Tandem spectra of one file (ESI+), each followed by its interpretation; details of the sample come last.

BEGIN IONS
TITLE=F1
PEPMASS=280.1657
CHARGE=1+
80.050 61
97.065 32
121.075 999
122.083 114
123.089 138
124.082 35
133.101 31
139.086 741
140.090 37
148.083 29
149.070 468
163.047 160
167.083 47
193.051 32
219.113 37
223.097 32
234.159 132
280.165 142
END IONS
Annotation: C14H22N3O3+; most likely C14H21N3O3 as [M+H]+. No structure assigned. Elutes at 3.1 min.
Candidates for C14H21N3O3 [M+H]+, with the chance of each: Cc1nc(C)c(C(=O)NC(CC(C)C)C(=O)O)nc1C (6%); CCC(C)C(NC(=O)c1nc(C)c(C)nc1C)C(=O)O (4%); none of these (90%)
Peaks: 80.050 = C5H6N+; 121.075 = C7H9N2+; 122.083 = C7H10N2+•; 139.086 = C7H11N2O+; 149.070 = C8H9N2O+; 234.159 = C13H20N3O+ (loss of CH2O2); 280.165 = C14H22N3O3+ (precursor)

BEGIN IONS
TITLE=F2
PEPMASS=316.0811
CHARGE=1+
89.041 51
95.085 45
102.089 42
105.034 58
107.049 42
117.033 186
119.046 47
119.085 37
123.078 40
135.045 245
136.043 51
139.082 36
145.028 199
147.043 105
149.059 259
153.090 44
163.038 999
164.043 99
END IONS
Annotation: Ion formula C16H14NO6+; adduct and structure open. Elutes at 3.1 min.
Peaks: 105.034 = C7H5O+; 107.049 = C7H7O+; 117.033 = C8H5O+; 145.028 = C9H5O2+; 147.043 = C9H7O2+; 149.059 = C9H9O2+; 163.038 = C9H7O3+

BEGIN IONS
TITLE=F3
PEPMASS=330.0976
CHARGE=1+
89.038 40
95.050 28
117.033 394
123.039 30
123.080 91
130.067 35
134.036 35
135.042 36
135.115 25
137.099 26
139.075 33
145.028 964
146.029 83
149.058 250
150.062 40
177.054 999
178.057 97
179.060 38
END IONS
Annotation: Ion formula C17H16NO6+; adduct and structure open. Elutes at 3.4 min.
Peaks: 117.033 = C8H5O+; 145.028 = C9H5O2+; 177.054 = C10H9O3+

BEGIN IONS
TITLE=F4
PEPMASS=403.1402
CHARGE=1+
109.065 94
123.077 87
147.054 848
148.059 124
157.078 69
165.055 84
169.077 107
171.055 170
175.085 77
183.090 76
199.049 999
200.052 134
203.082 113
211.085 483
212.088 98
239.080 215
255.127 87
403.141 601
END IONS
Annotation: C22H19N4O4+; most likely C22H18N4O4 as [M+H]+. No structure assigned. Elutes at 3.6 min.
Candidates for C22H18N4O4 [M+H]+, with the chance of each: chaetominine, CC1C(=O)N2c3ccccc3C3(O)CC(n4cnc5ccccc5c4=O)C(=O)N1C23 (40%); Tryptoquivaline F, CC1NC2N(C1=O)c1ccccc1C21CC(n2cnc3ccccc3c2=O)C(=O)O1 (12%); none of these (48%)
Peaks: 109.065 = C7H9O+; 147.054 = C8H7N2O+; 165.055 = C9H9O3+; 171.055 = C10H7N2O+; 183.090 = C12H11N2+; 199.049 = C11H7N2O2+; 203.082 = C11H11N2O2+; 239.080 = C14H11N2O2+; 403.141 = C22H19N4O4+ (precursor)

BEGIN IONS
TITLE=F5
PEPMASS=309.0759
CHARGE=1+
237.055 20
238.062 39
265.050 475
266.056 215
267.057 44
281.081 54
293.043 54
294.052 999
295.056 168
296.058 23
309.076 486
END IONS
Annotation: Ion formula C18H13O5+; adduct and structure open. Elutes at 4.2 min.
Peaks: 265.050 = C16H9O4+ (loss of C2H4O); 293.043 = C17H9O5+ (loss of CH4); 294.052 = C17H10O5+•; 309.076 = C18H13O5+ (precursor)

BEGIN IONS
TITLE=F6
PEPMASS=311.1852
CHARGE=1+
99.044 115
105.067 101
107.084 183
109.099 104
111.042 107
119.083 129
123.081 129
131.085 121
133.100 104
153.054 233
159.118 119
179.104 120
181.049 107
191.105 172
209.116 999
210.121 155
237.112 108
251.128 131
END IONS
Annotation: Ion formula C17H27O5+; adduct and structure open. Elutes at 4.3 min.
Candidates for C17H26O5 [M+H]+, with the chance of each: Botrydial, CC(=O)OC1CC(C)C(C=O)C2(O)C1C(C)(C)CC2(C)C=O (25%); 10-dehydroxy dihydrobotrydialone, CC(=O)OC1CC(C)C2COC(=O)C3(C)CC(C)(C)C1C23O (4%); none of these (71%)
Peaks: 99.044 = C5H7O2+; 107.084 = C8H11+; 131.085 = C10H11+; 153.054 = C8H9O3+; 181.049 = C9H9O4+; 209.116 = C12H17O3+

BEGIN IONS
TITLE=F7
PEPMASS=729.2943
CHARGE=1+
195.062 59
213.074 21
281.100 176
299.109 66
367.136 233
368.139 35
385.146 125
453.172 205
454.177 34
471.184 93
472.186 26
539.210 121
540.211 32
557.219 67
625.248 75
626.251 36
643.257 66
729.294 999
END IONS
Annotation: C32H50NaO17+; most likely C32H50O17 as [M+Na]+. No structure assigned. Elutes at 4.4 min.
Candidates for C32H50O17 [M+Na]+, with the chance of each: CC(O)CC(=O)OC(C)CC(=O)OC(C)CC(=O)OC(C)CC(=O)OC(C)CC(=O)OC(C)CC(=O)OC(C)CC(=O)OC(C)CC(=O)O (in silico) (23%); none of these (77%)
Peaks: 195.062 = C8H12NaO4+; 299.109 = C12H20NaO7+; 367.136 = C16H24NaO8+; 385.146 = C16H26NaO9+; 453.172 = C20H30NaO10+; 557.219 = C24H38NaO13+; 625.248 = C30H41O14+; 729.294 = C32H50NaO17+ (precursor)

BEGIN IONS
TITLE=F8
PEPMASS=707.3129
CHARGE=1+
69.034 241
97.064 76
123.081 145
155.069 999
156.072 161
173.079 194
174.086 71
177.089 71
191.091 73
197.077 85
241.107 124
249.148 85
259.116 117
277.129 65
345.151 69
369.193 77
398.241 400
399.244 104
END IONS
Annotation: C32H51O17+; most likely C32H50O17 as [M+H]+. No structure assigned. This ion alone may not settle the call. Elutes at 4.4 min.
Peaks: 69.034 = C4H5O+; 97.064 = C6H9O+; 155.069 = C8H11O3+; 173.079 = C8H13O4+; 191.091 = C8H15O5+; 241.107 = C12H17O5+; 249.148 = C15H21O3+; 259.116 = C12H19O6+

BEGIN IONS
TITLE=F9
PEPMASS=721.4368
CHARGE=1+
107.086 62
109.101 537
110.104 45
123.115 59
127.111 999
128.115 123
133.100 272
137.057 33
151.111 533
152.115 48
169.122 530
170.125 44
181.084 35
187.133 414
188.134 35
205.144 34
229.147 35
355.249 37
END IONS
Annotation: Ion formula C36H65O14+; adduct and structure open. Elutes at 4.6 min.
Peaks: 107.086 = C8H11+; 109.101 = C8H13+; 127.111 = C8H15O+; 133.100 = C10H13+; 151.111 = C10H15O+; 169.122 = C10H17O2+; 187.133 = C10H19O3+

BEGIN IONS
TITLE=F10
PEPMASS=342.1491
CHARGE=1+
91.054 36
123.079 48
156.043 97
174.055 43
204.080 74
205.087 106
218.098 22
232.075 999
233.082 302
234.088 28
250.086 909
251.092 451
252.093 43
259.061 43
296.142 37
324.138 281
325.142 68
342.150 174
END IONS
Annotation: C23H20NO2+; most likely C23H19NO2 as [M+H]+. No structure assigned. Elutes at 4.6 min.
Peaks: 156.043 = C10H6NO+; 174.055 = C10H8NO2+; 204.080 = C15H10N+; 232.075 = C16H10NO+; 250.086 = C16H12NO2+ (loss of C7H8); 251.092 = C16H13NO2+•; 324.138 = C23H18NO+ (loss of H2O); 342.150 = C23H20NO2+ (precursor)

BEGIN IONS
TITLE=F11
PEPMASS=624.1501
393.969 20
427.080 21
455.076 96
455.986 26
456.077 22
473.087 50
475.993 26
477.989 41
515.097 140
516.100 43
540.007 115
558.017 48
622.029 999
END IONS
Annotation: No annotation. Elutes at 4.7 min.

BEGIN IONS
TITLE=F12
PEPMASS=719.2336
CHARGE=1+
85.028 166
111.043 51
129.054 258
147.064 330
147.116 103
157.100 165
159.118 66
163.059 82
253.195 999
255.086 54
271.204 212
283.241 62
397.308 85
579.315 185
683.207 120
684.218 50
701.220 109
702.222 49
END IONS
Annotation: Ion C28H42BrF2N8O7+; neutral C28H41BrF2N8O7, RDBE 11; structure open. Elutes at 4.7 min.
Peaks: 85.028 = C4H5O2+; 129.054 = C6H9O3+; 147.064 = C6H11O4+; 147.116 = C11H15+; 159.118 = C9H16FO+; 579.315 = C27H42FN7O6+•; 683.207 = C28H38BrF2N8O5+ (loss of 2 H2O); 701.220 = C28H40BrF2N8O6+ (loss of H2O)

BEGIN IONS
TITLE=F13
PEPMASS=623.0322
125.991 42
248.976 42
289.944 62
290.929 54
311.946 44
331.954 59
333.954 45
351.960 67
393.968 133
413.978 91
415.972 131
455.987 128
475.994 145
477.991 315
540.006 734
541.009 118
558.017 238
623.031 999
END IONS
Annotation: No confident match or formula. Elutes at 4.9 min.

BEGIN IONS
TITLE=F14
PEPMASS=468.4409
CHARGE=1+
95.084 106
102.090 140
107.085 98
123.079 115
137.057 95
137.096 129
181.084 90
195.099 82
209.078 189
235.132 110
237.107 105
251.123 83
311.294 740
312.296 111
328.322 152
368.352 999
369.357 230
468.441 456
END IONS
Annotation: Ion formula C29H58NO3+; adduct and structure open. Elutes at 5.6 min.
Peaks: 102.090 = C5H12NO+; 107.085 = C8H11+; 137.096 = C9H13O+; 311.294 = C20H39O2+; 368.352 = C23H46NO2+; 468.441 = C29H58NO3+ (precursor)

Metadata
Organism or sample type: Trichosporiella cerebriformis
Mass spectrometer: impact HD
Preparation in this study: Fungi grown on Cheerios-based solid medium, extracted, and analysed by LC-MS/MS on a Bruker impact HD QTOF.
Medium: Cheerios-based medium
Material: fungal culture extract
Data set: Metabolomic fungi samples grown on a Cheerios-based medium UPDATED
Keywords: Metabolomic, fungi, Microbes, Cheerios
